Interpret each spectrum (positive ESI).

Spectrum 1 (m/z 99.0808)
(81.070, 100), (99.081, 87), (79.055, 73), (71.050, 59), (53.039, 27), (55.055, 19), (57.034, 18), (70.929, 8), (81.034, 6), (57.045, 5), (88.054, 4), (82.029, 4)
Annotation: Likely formula C6H10O ([M+H]+, ion C6H11O+). Class: Organooxygen compounds. Confidence 0.97. RT 0.0 min.
Structure candidates for C6H10O [M+H]+, most likely first: 32% hexenal, CCCC=CC=O | 13% Cyclohexanone, O=C1CCCCC1 | 4% 4-hexen-3-one, CC=CC(=O)CC | 51% other
Annotated peaks: 99.081 = precursor | 81.070 = C6H9+ (H2O lost) | 71.050 = C4H7O+ (C2H4 lost) | 57.034 = C3H5O+ (C3H6 lost) | 55.055 = C4H7+ (C2H4O lost) | 53.039 = C4H5+ (C2H6O lost)

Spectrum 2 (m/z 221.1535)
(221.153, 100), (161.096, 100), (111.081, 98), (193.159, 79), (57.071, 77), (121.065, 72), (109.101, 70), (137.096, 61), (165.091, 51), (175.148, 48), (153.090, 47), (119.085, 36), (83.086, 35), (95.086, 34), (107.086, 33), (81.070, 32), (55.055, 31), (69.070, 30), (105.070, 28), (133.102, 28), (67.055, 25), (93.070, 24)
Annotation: The ion is C14H21O2+. Confidence 1.00. RT 0.0 min.
Annotated peaks: 221.153 = precursor | 193.159 = C13H21O+ (CO lost) | 175.148 = C13H19+ (CH2O2 lost) | 165.091 = C10H13O2+ (C4H8 lost) | 161.096 = C11H13O+ (C3H8O lost) | 137.096 = C9H13O+ (C5H8O lost) | 133.102 = C10H13+ (C4H8O2 lost) | 121.065 = C8H9O+ | 119.085 = C9H11+ | 111.081 = C7H11O+ | 109.101 = C8H13+ | 107.086 = C8H11+ | 105.070 = C8H9+ | 95.086 = C7H11+ | 93.070 = C7H9+ | 83.086 = C6H11+ | 81.070 = C6H9+ | 69.070 = C5H9+ | 67.055 = C5H7+ | 57.071 = C4H9+ | 55.055 = C4H7+

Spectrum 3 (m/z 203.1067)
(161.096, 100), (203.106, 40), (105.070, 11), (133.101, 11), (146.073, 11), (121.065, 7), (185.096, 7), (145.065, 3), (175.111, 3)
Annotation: The ion is C13H15O2+. Confidence 1.00. RT 0.0 min.
Annotated peaks: 203.106 = precursor | 185.096 = C13H13O+ (H2O lost) | 161.096 = C11H13O+ (C2H2O lost) | 146.073 = C10H10O+• | 133.101 = C10H13+ (C3H2O2 lost) | 121.065 = C8H9O+ (C5H6O lost) | 105.070 = C8H9+ (C5H6O2 lost)

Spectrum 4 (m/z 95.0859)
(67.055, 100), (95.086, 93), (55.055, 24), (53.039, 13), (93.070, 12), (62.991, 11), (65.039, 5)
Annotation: The ion is C7H11+. Confidence 1.00. RT 0.0 min.
Structure candidates for C7H12O [M+H-H2O]+, most likely first: 13% 2E,4Z-Heptadien-1-ol, CCC=CC=CCO | 87% other
Annotated peaks: 95.086 = precursor | 67.055 = C5H7+ (C2H4 lost) | 65.039 = C5H5+ (C2H6 lost) | 55.055 = C4H7+ (C3H4 lost) | 53.039 = C4H5+ (C3H6 lost)

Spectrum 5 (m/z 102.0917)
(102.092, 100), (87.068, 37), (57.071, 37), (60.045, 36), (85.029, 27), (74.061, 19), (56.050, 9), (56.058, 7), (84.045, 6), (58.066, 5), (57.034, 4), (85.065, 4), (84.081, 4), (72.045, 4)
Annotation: The ion is C5H12NO+. Confidence 1.00. RT 0.0 min.
Annotated peaks: 102.092 = precursor | 85.065 = C5H9O+ (NH3 lost) | 84.081 = C5H10N+ (H2O lost) | 74.061 = C3H8NO+ (C2H4 lost) | 72.045 = C3H6NO+ (C2H6 lost) | 60.045 = C2H6NO+ (C3H6 lost) | 58.066 = C3H8N+ (C2H4O lost) | 57.071 = C4H9+ (CH3NO lost) | 57.034 = C3H5O+ (C2H7N lost) | 56.050 = C3H6N+ (C2H6O lost)

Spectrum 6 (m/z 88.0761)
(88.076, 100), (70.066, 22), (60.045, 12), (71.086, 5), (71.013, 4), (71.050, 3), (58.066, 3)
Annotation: Likely formula C4H9NO ([M+H]+, ion C4H10NO+). Confidence 0.95. RT 0.3 min.
Structure candidates for C4H9NO [M+H]+, most likely first: 9% 2-(1-Aziridinyl)ethanol, OCCN1CC1 | 4% pyrrolidin-3-ol, OC1CCNC1 | 87% other
Annotated peaks: 88.076 = precursor | 71.050 = C4H7O+ (NH3 lost) | 70.066 = C4H8N+ (H2O lost) | 60.045 = C2H6NO+ (C2H4 lost) | 58.066 = C3H8N+ (CH2O lost)

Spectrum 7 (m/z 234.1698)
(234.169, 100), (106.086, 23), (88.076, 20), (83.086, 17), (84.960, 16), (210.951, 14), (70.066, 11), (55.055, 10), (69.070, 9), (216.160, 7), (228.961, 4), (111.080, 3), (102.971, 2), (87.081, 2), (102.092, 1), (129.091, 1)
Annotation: The ion is C11H24NO4+. Confidence 1.00. RT 0.5 min.
Annotated peaks: 234.169 = precursor | 216.160 = C11H22NO3+ (H2O lost) | 129.091 = C7H13O2+ | 111.080 = C7H11O+ | 106.086 = C4H12NO2+ | 102.092 = C5H12NO+ | 88.076 = C4H10NO+ | 87.081 = C5H11O+ | 83.086 = C6H11+ | 70.066 = C4H8N+ | 69.070 = C5H9+ | 55.055 = C4H7+

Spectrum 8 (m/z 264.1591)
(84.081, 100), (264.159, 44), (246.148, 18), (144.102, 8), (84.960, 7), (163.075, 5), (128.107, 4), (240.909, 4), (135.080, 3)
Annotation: The ion is C15H22NO3+. Confidence 0.99. RT 0.5 min.
Annotated peaks: 264.159 = precursor | 246.148 = C15H20NO2+ (H2O lost) | 163.075 = C10H11O2+ | 144.102 = C7H14NO2+ | 128.107 = C7H14NO+ | 84.081 = C5H10N+

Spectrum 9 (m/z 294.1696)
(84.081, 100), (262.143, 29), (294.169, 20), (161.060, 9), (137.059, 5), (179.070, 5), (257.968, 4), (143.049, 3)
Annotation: The ion is C16H24NO4+. Confidence 0.96. RT 0.5 min.
Annotated peaks: 294.169 = precursor | 262.143 = C15H20NO3+ (CH4O lost) | 179.070 = C10H11O3+ | 161.060 = C10H9O2+ | 137.059 = C8H9O2+ | 84.081 = C5H10N+

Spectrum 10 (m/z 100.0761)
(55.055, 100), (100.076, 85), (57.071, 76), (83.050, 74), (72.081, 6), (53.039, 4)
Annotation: The ion is C5H10NO+. Confidence 1.00. RT 3.4 min.
Annotated peaks: 100.076 = precursor | 83.050 = C5H7O+ (NH3 lost) | 72.081 = C4H10N+ (CO lost) | 57.071 = C4H9+ (HNCO lost) | 55.055 = C4H7+ (CH3NO lost)

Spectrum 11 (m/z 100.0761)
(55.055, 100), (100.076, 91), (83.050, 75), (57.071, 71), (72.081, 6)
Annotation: The ion is C5H10NO+. Confidence 1.00. RT 3.6 min.
Annotated peaks: 100.076 = precursor | 83.050 = C5H7O+ (NH3 lost) | 72.081 = C4H10N+ (CO lost) | 57.071 = C4H9+ (HNCO lost) | 55.055 = C4H7+ (CH3NO lost)

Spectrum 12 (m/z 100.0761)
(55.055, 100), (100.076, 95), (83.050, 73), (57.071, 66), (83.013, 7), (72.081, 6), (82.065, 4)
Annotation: The ion is C5H10NO+. Confidence 1.00. RT 3.7 min.
Annotated peaks: 100.076 = precursor | 83.050 = C5H7O+ (NH3 lost) | 82.065 = C5H8N+ (H2O lost) | 72.081 = C4H10N+ (CO lost) | 57.071 = C4H9+ (HNCO lost) | 55.055 = C4H7+ (CH3NO lost)

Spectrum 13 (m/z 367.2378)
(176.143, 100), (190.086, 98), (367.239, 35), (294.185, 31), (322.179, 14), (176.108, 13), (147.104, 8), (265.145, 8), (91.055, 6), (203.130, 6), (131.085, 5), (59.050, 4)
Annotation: Level 2: 2-Benzyl-2-dimethylamino-1-(4-morpholinophenyl)-1-butanone | C23H30N2O2 | [M+H]+ | c1cccc(CC(CC)(C(=O)c2ccc(N3CCOCC3)cc2)N(C)C)c1. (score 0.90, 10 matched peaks). RT 3.9 min.
Annotated peaks: 367.239 = precursor | 322.179 = C21H24NO2+ (C2H7N lost) | 294.185 = C20H24NO+ (C3H7NO lost) | 190.086 = C11H12NO2+ | 176.143 = C12H18N+ | 176.108 = C11H14NO+ | 131.085 = C10H11+

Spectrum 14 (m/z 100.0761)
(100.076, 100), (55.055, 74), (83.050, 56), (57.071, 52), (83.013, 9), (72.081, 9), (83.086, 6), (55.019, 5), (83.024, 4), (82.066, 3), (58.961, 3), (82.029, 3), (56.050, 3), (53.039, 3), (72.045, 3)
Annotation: The ion is C5H10NO+. Confidence 1.00. RT 4.1 min.
Annotated peaks: 100.076 = precursor | 83.050 = C5H7O+ (NH3 lost) | 82.066 = C5H8N+ (H2O lost) | 72.081 = C4H10N+ (CO lost) | 57.071 = C4H9+ (HNCO lost) | 56.050 = C3H6N+ (C2H4O lost) | 55.055 = C4H7+ (CH3NO lost) | 55.019 = C3H3O+ (C2H7N lost)

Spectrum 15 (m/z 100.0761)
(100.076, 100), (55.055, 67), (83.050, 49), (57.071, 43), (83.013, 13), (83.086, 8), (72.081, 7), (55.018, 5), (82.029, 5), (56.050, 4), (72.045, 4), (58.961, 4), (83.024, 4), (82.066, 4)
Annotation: The ion is C5H10NO+. Confidence 1.00. RT 4.3 min.
Annotated peaks: 100.076 = precursor | 83.050 = C5H7O+ (NH3 lost) | 82.066 = C5H8N+ (H2O lost) | 72.081 = C4H10N+ (CO lost) | 72.045 = C3H6NO+ (C2H4 lost) | 57.071 = C4H9+ (HNCO lost) | 56.050 = C3H6N+ (C2H4O lost) | 55.055 = C4H7+ (CH3NO lost) | 55.018 = C3H3O+ (C2H7N lost)

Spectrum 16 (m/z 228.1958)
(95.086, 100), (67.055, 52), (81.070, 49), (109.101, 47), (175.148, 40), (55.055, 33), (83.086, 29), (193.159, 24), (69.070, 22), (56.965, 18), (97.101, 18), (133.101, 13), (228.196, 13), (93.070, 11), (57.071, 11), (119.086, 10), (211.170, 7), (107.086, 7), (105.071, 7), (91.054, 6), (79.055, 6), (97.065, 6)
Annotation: The ion is C13H26NO2+. Confidence 1.00. RT 4.8 min.
Annotated peaks: 228.196 = precursor | 211.170 = C13H23O2+ (NH3 lost) | 193.159 = C13H21O+ (H2O + NH3 lost) | 175.148 = C13H19+ (2 H2O + NH3 lost) | 133.101 = C10H13+ (C3H13NO2 lost) | 119.086 = C9H11+ | 109.101 = C8H13+ | 107.086 = C8H11+ | 105.071 = C8H9+ | 97.101 = C7H13+ | 97.065 = C6H9O+ | 95.086 = C7H11+ | 93.070 = C7H9+ | 91.054 = C7H7+ | 83.086 = C6H11+ | 81.070 = C6H9+ | 79.055 = C6H7+ | 69.070 = C5H9+ | 67.055 = C5H7+ | 57.071 = C4H9+ | 55.055 = C4H7+

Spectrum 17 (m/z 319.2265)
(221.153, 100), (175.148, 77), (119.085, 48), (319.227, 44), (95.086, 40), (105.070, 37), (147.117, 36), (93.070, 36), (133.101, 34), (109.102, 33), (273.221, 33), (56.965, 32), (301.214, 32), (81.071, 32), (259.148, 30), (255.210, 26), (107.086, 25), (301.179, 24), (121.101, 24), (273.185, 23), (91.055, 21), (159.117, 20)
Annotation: The ion is C20H31O3+. Confidence 1.00. RT 4.8 min.
Annotated peaks: 319.227 = precursor | 273.221 = C19H29O+ (CH2O2 lost) | 273.185 = C18H25O2+ (C2H6O lost) | 221.153 = C14H21O2+ (C6H10O lost) | 175.148 = C13H19+ | 159.117 = C12H15+ | 147.117 = C11H15+ | 133.101 = C10H13+ | 121.101 = C9H13+ | 119.085 = C9H11+ | 109.102 = C8H13+ | 107.086 = C8H11+ | 105.070 = C8H9+ | 95.086 = C7H11+ | 93.070 = C7H9+ | 91.055 = C7H7+ | 81.071 = C6H9+

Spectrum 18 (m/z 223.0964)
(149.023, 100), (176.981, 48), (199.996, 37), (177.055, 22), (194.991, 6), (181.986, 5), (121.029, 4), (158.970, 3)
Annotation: Diethyl phthalate, CCOC(=O)c1ccccc1C(=O)OCC; C12H14O4, [M+H]+. No standard was run. Class: Benzene and substituted derivatives. Confidence 0.97. RT 5.2 min.
Structure candidates for C12H14O4 [M+H]+, most likely first: 97% Diethyl phthalate, CCOC(=O)c1ccccc1C(=O)OCC | 3% other
Annotated peaks: 177.055 = C10H9O3+ (C2H6O lost) | 149.023 = C8H5O3+ (C4H10O lost) | 121.029 = C7H5O2+

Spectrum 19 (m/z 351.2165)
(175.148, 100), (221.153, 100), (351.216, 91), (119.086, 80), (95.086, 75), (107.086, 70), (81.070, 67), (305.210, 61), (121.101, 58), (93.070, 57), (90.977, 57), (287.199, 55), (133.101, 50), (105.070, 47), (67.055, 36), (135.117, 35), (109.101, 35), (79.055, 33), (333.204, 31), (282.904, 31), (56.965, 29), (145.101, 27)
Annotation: Likely formula C20H30O5 ([M+H]+, ion C20H31O5+). Confidence 0.80. RT 5.2 min.
Annotated peaks: 351.216 = precursor | 221.153 = C14H21O2+ | 175.148 = C13H19+ | 145.101 = C11H13+ | 135.117 = C10H15+ | 133.101 = C10H13+ | 121.101 = C9H13+ | 119.086 = C9H11+ | 109.101 = C8H13+ | 107.086 = C8H11+ | 105.070 = C8H9+ | 95.086 = C7H11+ | 93.070 = C7H9+ | 81.070 = C6H9+ | 79.055 = C6H7+ | 67.055 = C5H7+

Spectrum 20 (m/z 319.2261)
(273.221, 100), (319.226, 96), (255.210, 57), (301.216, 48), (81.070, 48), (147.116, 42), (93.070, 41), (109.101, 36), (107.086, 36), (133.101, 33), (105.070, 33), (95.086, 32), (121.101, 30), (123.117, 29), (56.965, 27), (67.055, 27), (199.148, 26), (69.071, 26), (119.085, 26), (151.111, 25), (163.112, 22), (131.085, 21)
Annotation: The ion is C20H31O3+. Class: Prenol lipids. Confidence 1.00. RT 5.3 min.
Annotated peaks: 319.226 = precursor | 301.216 = C20H29O2+ (H2O lost) | 273.221 = C19H29O+ (CH2O2 lost) | 255.210 = C19H27+ (CH2O2 + H2O lost) | 199.148 = C15H19+ | 163.112 = C11H15O+ | 151.111 = C10H15O+ | 147.116 = C11H15+ | 133.101 = C10H13+ | 131.085 = C10H11+ | 123.117 = C9H15+ | 121.101 = C9H13+ | 119.085 = C9H11+ | 109.101 = C8H13+ | 107.086 = C8H11+ | 105.070 = C8H9+ | 95.086 = C7H11+ | 93.070 = C7H9+ | 81.070 = C6H9+ | 69.071 = C5H9+ | 67.055 = C5H7+

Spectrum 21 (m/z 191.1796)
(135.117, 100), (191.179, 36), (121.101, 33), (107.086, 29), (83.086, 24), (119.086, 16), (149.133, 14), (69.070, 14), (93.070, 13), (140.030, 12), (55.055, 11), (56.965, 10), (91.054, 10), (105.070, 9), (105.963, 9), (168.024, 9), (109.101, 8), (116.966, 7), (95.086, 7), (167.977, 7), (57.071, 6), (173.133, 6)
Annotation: The ion is C14H23+. Confidence 1.00. RT 5.5 min.
Annotated peaks: 191.179 = precursor | 149.133 = C11H17+ (C3H6 lost) | 135.117 = C10H15+ (C4H8 lost) | 121.101 = C9H13+ (C5H10 lost) | 119.086 = C9H11+ (C5H12 lost) | 109.101 = C8H13+ (C6H10 lost) | 107.086 = C8H11+ (C6H12 lost) | 105.070 = C8H9+ (C6H14 lost) | 95.086 = C7H11+ (C7H12 lost) | 93.070 = C7H9+ (C7H14 lost) | 91.054 = C7H7+ | 83.086 = C6H11+ | 69.070 = C5H9+ | 57.071 = C4H9+ | 55.055 = C4H7+

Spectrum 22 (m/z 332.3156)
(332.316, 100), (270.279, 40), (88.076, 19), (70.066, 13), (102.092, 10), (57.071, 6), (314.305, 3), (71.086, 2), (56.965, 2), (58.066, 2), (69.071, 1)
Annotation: Likely formula C19H41NO3 ([M+H]+, ion C19H42NO3+). Class: Organonitrogen compounds. Confidence 0.92. RT 5.6 min.
Structure candidates for C19H41NO3 [M+H]+, most likely first: 20% CCCCCCCCCCCCCN(CCO)CCOCCO (in silico) | 80% other
Annotated peaks: 332.316 = precursor | 314.305 = C19H40NO2+ (H2O lost) | 270.279 = C17H36NO+ (C2H6O2 lost) | 102.092 = C5H12NO+ | 88.076 = C4H10NO+ | 71.086 = C5H11+ | 70.066 = C4H8N+ | 58.066 = C3H8N+ | 57.071 = C4H9+

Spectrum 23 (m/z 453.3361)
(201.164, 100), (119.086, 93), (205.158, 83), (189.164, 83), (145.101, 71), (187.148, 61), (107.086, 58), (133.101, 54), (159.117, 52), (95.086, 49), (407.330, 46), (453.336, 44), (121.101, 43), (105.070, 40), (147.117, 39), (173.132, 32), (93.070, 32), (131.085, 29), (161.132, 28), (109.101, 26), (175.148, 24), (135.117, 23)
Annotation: The ion is C30H45O3+. Class: Prenol lipids. Confidence 1.00. RT 5.7 min.
Annotated peaks: 453.336 = precursor | 407.330 = C29H43O+ (CH2O2 lost) | 205.158 = C14H21O+ | 201.164 = C15H21+ | 189.164 = C14H21+ | 187.148 = C14H19+ | 175.148 = C13H19+ | 173.132 = C13H17+ | 161.132 = C12H17+ | 159.117 = C12H15+ | 147.117 = C11H15+ | 145.101 = C11H13+ | 135.117 = C10H15+ | 133.101 = C10H13+ | 131.085 = C10H11+ | 121.101 = C9H13+ | 119.086 = C9H11+ | 109.101 = C8H13+ | 107.086 = C8H11+ | 105.070 = C8H9+ | 95.086 = C7H11+ | 93.070 = C7H9+

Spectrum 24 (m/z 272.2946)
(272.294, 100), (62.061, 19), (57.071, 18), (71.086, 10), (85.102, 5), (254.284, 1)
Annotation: Likely formula C17H37NO ([M+H]+, ion C17H38NO+). Confidence 0.99. RT 6.0 min.
Structure candidates for C17H37NO [M+H]+, most likely first: 12% CCCCCCCCCCCCCC(C)NCCO (in silico) | 10% 2-pentadecoxyethanamine, CCCCCCCCCCCCCCCOCCN | 78% other
Annotated peaks: 272.294 = precursor | 85.102 = C6H13+ | 71.086 = C5H11+ | 62.061 = C2H8NO+ | 57.071 = C4H9+

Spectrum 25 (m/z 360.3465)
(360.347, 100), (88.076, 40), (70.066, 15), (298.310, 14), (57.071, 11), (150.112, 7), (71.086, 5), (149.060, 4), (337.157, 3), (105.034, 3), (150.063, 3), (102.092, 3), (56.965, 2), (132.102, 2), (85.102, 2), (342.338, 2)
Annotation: Likely formula C21H45NO3 ([M+H]+, ion C21H46NO3+). Class: Organonitrogen compounds. Confidence 0.95. RT 6.1 min.
Structure candidates for C21H45NO3 [M+H]+, most likely first: 22% CCCCCCCCCCCCCCCN(CCO)CCOCCO (in silico) | 78% other
Annotated peaks: 360.347 = precursor | 342.338 = C21H44NO2+ (H2O lost) | 298.310 = C19H40NO+ (C2H6O2 lost) | 150.112 = C6H16NO3+ | 132.102 = C6H14NO2+ | 102.092 = C5H12NO+ | 88.076 = C4H10NO+ | 85.102 = C6H13+ | 71.086 = C5H11+ | 70.066 = C4H8N+ | 57.071 = C4H9+

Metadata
Instrument: Q Exactive Plus
Run details: state: CA; material: backyard soil; setting: city: Ladera Ranch; extract: methanol/dichloromethane/ethyl acetate/acetonitrile 1:1:1:1; method: C18 reverse phase, positive mode, Q Exactive Plus
Dataset: Universtiy of Oklahoma USA soils 2019
MassIVE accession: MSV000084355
